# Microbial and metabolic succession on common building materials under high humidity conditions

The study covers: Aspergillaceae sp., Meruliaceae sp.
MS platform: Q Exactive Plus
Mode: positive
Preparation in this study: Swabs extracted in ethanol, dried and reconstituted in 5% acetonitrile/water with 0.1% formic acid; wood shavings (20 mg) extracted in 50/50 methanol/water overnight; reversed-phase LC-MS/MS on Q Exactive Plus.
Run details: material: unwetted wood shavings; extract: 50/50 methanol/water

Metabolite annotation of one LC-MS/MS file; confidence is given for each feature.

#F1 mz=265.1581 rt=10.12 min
(59.0493 16) C3H7O+
(91.0541 14) C7H7+
(93.0693 2)
(105.0699 3)
(107.0490 92) C7H7O+
(117.0697 41) C9H9+
(121.0649 3)
(129.0695 4) C10H9+
(131.0854 28) C10H11+
(133.0647 100) C9H9O+
(134.0677 4)
(143.0860 3)
(145.1004 4)
(147.0804 56) C10H11O+
(161.0959 22) C11H13O+
(171.1163 27) C13H15+ (C6H6O lost)
(177.0906 12)
(187.1111 16) C13H15O+ (C6H6 lost)
-> Ion formula C19H21O+; adduct and structure open.

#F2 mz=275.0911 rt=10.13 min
(95.0489 3)
(107.0489 1)
(123.0439 100) C7H7O2+
(124.0473 4)
(125.0596 20) C7H9O2+
(137.0596 35) C8H9O2+
(138.0630 3)
(149.0233 3)
(151.0388 61) C8H7O3+
(152.0422 3)
(163.0390 2)
(165.0545 24) C9H9O3+
(166.0582 1)
(229.0857 89) C14H13O3+ (CH2O2 lost)
(230.0890 7)
(257.0804 25) C15H13O4+ (H2O lost)
(258.0836 2)
(275.0913 5) C15H15O5+ precursor
-> Likely formula C15H14O5 ([M+H]+, ion C15H15O5+).

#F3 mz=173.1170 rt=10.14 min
(55.0544 3)
(57.0698 3)
(59.0493 5) C3H7O+
(67.0543 74) C5H7+
(81.0699 12) C6H9+ (C3H8O3 lost)
(85.0648 4)
(91.0541 4) C7H7+ (C2H10O3 lost)
(95.0854 14) C7H11+ (C2H6O3 lost)
(109.1011 100) C8H13+ (CH2O2 + H2O lost)
(111.0437 4)
(111.0800 4)
(119.0857 7) C9H11+ (3 H2O lost)
(131.0860 3)
(132.0036 15)
(132.0808 6)
(145.0652 3)
(155.0705 5)
(155.1069 7) C9H15O2+ (H2O lost)
-> Likely formula C9H16O3 ([M+H]+, ion C9H17O3+).

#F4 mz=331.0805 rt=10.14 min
(91.0542 13) C7H7+
(98.9838 7)
(107.0491 61) C7H7O+
(121.0648 35) C8H9O+
(123.0437 18) C7H7O2+
(133.0648 17) C9H9O+
(147.0804 10) C10H11O+
(149.0230 5) C8H5O3+
(149.0596 10) C9H9O2+
(161.0964 2)
(187.1117 3)
(201.1277 4)
(271.0596 32) C15H11O5+ (C2H4O2 lost)
(298.0474 8) C16H10O6+•
(299.0552 21) C16H11O6+ (CH4O lost)
(299.0877 3)
(316.0570 18) C16H12O7+•
(331.0804 100) C17H15O7+ precursor
-> Ion formula C17H15O7+; adduct and structure open.

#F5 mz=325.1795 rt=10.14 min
(88.0237 1)
(99.0437 1)
(105.0697 3)
(107.0491 13) C7H7O+
(121.0282 14) C7H5O2+
(123.0437 1)
(133.0646 100) C9H9O+
(134.0678 5)
(135.0438 8) C8H7O2+
(173.0567 1)
(177.0551 2)
(189.0904 2)
(193.1024 1)
(219.8615 1)
(285.0758 6)
(285.2145 1)
-> Ion formula C21H25O3+; adduct and structure open.

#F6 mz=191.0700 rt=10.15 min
(57.0702 17)
(59.0494 100) C3H7O+
(73.0647 15)
(101.0599 17)
(107.0489 9) C7H7O+ (C4H4O2 lost)
(108.9041 11)
(119.0493 4)
(121.0281 2)
(123.0438 3)
(145.0646 3)
(147.0806 37) C10H11O+ (CO2 lost)
(148.0839 2)
(149.0233 44) C8H5O3+ (C3H6 lost)
(149.9309 9)
(150.0266 7)
(163.0757 9) C10H11O2+ (CO lost)
(173.0963 2)
(191.0694 12) C11H11O3+ precursor
-> Ion formula C11H11O3+; adduct and structure open.

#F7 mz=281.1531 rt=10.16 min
(107.0490 100) C7H7O+
(108.0522 4)
(121.0649 2)
(133.0647 41) C9H9O+
(134.0679 2)
(145.0648 2)
(147.0803 15) C10H11O+
(149.0230 4)
(150.0263 4)
(159.0801 1)
(161.0961 2)
(173.0965 2)
(187.1116 13) C13H15O+ (C6H6O lost)
(188.1150 1)
-> Ion formula C19H21O2+; adduct and structure open.

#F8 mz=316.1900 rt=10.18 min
(107.0490 100) C7H7O+
(108.0523 6)
(121.0282 17)
(123.0438 15) C7H7O2+
(133.0647 17) C9H9O+
(135.0438 11)
(137.0597 3)
(147.0801 7) C10H11O+
(149.0231 3)
(149.0602 2) C9H9O2+
(159.0802 5)
(161.0962 3) C11H13O+
(163.0389 3)
(179.0700 4)
(185.0966 2)
(187.1114 6) C13H15O+
(259.0960 9)
(260.0996 3)
-> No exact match. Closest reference: 1-(3,4-dihydroxyphenyl)-7-(4-hydroxyphenyl)heptan-3-one, O=C(CCCCc1ccc(O)cc1)CCc1ccc(O)c(O)c1 ([M+NH4]+ 332.1856), shifted by -15.9949 (-O). That gives C19H22O3 ([M+NH4]+). The formula is firmer than the structure.

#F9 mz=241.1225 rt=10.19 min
(53.9722 2)
(59.0491 1)
(78.0691 2)
(81.0698 2)
(91.0542 13) C7H7+
(95.0855 2)
(95.9033 2)
(103.0538 2)
(103.0754 2)
(107.0491 8) C7H7O+
(123.0441 3)
(137.0596 100) C8H9O2+
(138.0627 7)
(179.0247 10)
(195.0810 2)
(200.2007 42)
(201.2044 3)
(223.0767 7)
-> Ion formula C16H17O2+; adduct and structure open.

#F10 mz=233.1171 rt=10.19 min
(107.0490 36) C7H7O+
(111.0438 17) C6H7O2+
(121.0644 19) C8H9O+
(133.0643 47) C9H9O+
(135.0440 14) C8H7O2+ (C6H10O lost)
(137.0592 19) C8H9O2+ (C6H8O lost)
(145.0646 18) C10H9O+ (C4H8O2 lost)
(147.0801 100) C10H11O+ (C4H6O2 lost)
(148.0840 7)
(155.0706 24) C8H11O3+ (C6H6 lost)
(158.0201 7)
(159.0799 17) C11H11O+ (C3H6O2 lost)
(171.1378 7)
(173.0809 32)
(173.0959 21) C12H13O+ (C2H4O2 lost)
(189.0484 8)
(199.0963 6)
(217.1066 73)
-> Ion formula C14H17O3+; adduct and structure open.

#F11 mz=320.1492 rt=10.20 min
(97.0230 3)
(107.0489 34) C7H7O+
(108.0525 4)
(112.1263 3)
(114.8608 3)
(121.0648 3)
(123.0439 100) C7H7O2+
(133.0645 5) C9H9O+
(139.8850 4)
(149.0601 3)
(161.0591 18) C10H9O2+
(167.0700 86) C9H11O3+
(177.0559 3)
(284.7786 3)
-> Likely formula C17H18O5 ([M+NH4]+, ion C17H22NO5+).
Chance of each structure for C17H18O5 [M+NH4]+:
- COc1ccc(C2COc3cc(O)ccc3C2)c(OC)c1O 40%
- 3-(2-Hydroxy-3,4-dimethoxyphenyl)-7-chromanol, COc1ccc(C2COc3cc(O)ccc3C2)c(O)c1OC 12%
- something else 48%

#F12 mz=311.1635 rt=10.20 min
(91.0541 7) C7H7+
(95.0489 3)
(107.0489 80) C7H7O+
(121.0280 5) C7H5O2+
(121.0646 28) C8H9O+
(123.0438 18) C7H7O2+
(133.0645 7) C9H9O+
(135.0438 80) C8H7O2+
(136.0471 4)
(147.0802 100) C10H11O+
(148.0834 6)
(157.0647 4)
(159.0800 22) C11H11O+
(161.0961 9) C11H13O+
(185.0958 18) C13H13O+
(191.1067 3)
(205.1217 11) C13H17O2+
(293.1526 6) C20H21O2+ (H2O lost)
-> Ion formula C20H23O3+; adduct and structure open.

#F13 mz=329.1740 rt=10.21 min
(75.0259 14)
(91.0541 5) C7H7+
(98.9840 4)
(107.0489 84) C7H7O+
(121.0645 32) C8H9O+
(123.0438 20) C7H7O2+
(133.0647 5) C9H9O+
(135.0437 100) C8H7O2+
(136.0471 4)
(147.0802 32) C10H11O+
(157.0645 6) C11H9O+
(159.0801 36) C11H11O+
(161.0957 12) C11H13O+
(185.0957 28) C13H13O+
(189.1271 3)
(205.1219 20) C13H17O2+
(217.1224 3)
(293.1527 11) C20H21O2+ (2 H2O lost)
-> Ion formula C20H25O4+; adduct and structure open.

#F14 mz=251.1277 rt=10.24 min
(59.0492 5) C3H7O+
(91.0541 2)
(120.0570 4)
(121.0644 12) C8H9O+
(135.0439 6) C8H7O2+
(137.0596 8) C8H9O2+
(147.0803 100) C10H11O+
(148.0837 5)
(149.0234 9) C8H5O3+
(161.0623 2)
(161.0967 2)
(162.1003 2)
(163.1117 2)
(170.0668 2)
(173.0962 8) C12H13O+ (C2H6O3 lost)
(179.0725 5)
(187.1120 6) C13H15O+ (CH2O2 + H2O lost)
(191.1064 42) C12H15O2+ (C2H4O2 lost)
-> Likely formula C14H18O4 ([M+H]+, ion C14H19O4+).

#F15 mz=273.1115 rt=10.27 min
(103.0541 2)
(107.0490 2)
(109.0646 1)
(123.0438 100) C7H7O2+
(124.0472 4)
(131.0492 1)
(135.0802 3)
(137.0237 2)
(137.0595 88) C8H9O2+
(138.0628 5)
(147.0442 1)
(149.0595 8) C9H9O2+
(151.0753 2)
(163.0389 3)
(163.0751 36) C10H11O2+
(164.0790 2)
(245.0808 1)
-> Ion formula C16H17O4+; adduct and structure open. Likely class: Isoflavonoids.

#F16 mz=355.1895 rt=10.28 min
(56.9098 5)
(75.0257 8)
(107.0490 100) C7H7O+
(118.0776 7)
(133.0648 30) C9H9O+
(147.0802 39) C10H11O+
(159.9051 6)
(160.0912 7)
(161.0957 56) C11H13O+
(176.1196 27) C12H16O+•
(177.0911 31) C11H13O2+
(215.9524 7)
(227.1996 7)
(249.1845 71)
(265.9069 7)
(310.9435 7)
(332.1810 7)
(341.2259 7)
-> Ion formula C22H27O4+; adduct and structure open.

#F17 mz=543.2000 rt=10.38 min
(123.0439 16) C7H7O2+
(124.0471 1)
(137.0596 100) C8H9O2+
(138.0628 5)
(147.0439 6) C9H7O2+
(149.0599 2)
(161.0594 12) C10H9O2+
(163.0390 2)
(177.0544 1)
(243.1011 2)
(269.0802 4) C16H13O4+
(270.0830 2)
(271.0959 16) C16H15O4+
(272.0992 2)
(285.1112 3)
-> Ion formula C32H31O8+; adduct and structure open. Likely class: Isoflavonoids.

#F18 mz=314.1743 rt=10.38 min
(91.0541 7) C7H7+
(105.0697 2)
(107.0490 31) C7H7O+
(121.0282 5) C7H5O2+
(123.0438 13) C7H7O2+
(133.0646 100) C9H9O+
(134.0680 4)
(137.0598 3)
(138.0631 2)
(149.0230 4)
(149.0595 2)
(177.0908 8) C11H13O2+
(191.1064 3)
(269.0803 1)
-> Ion formula C19H24NO3+; adduct and structure open.

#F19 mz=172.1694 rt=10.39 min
(57.0699 3) C4H9+
(67.0543 3) C5H7+
(72.0441 3) C3H6NO+
(74.0597 2) C3H8NO+ (C7H14 lost)
(88.0757 12) C4H10NO+ (C6H12 lost)
(93.0698 2) C7H9+ (C3H13NO lost)
(95.0854 2) C7H11+ (C3H11NO lost)
(102.0910 8) C5H12NO+ (C5H10 lost)
(109.1009 12) C8H13+ (C2H9NO lost)
(113.9633 2)
(130.9661 7)
(131.0515 2)
(131.9294 4)
(132.0037 2)
(146.9983 2)
(155.0689 2)
(155.1062 2)
(172.1693 100) C10H22NO+ precursor
-> Likely formula C10H21NO ([M+H]+, ion C10H22NO+).
Chance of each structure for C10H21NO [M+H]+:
- Decanamide, CCCCCCCCCC(N)=O 23%
- something else 77%

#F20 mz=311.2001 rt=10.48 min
(107.0490 100) C7H7O+
(108.0524 3)
(121.0645 4)
(123.0439 4)
(133.0645 14) C9H9O+
(135.0438 1)
(137.0595 38) C8H9O2+
(147.0801 6) C10H11O+
(161.0597 3)
(189.1632 1)
(229.1952 3)
(271.0963 3)
-> Ion formula C21H27O2+; adduct and structure open.
